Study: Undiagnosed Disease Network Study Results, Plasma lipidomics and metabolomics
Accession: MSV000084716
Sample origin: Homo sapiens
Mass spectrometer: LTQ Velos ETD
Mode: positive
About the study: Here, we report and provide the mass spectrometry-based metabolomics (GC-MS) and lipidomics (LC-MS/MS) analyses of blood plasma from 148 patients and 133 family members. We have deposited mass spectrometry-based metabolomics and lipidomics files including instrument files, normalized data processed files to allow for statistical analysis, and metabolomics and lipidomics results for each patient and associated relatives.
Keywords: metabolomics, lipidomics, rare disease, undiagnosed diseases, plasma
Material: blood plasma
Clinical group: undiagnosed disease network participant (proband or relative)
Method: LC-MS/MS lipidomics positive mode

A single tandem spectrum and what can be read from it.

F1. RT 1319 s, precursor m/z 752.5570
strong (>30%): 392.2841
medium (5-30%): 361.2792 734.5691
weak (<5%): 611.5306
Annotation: The ion is C43H79NO7P+. Likely class: Glycerophospholipids. Estimated probability 0.99.
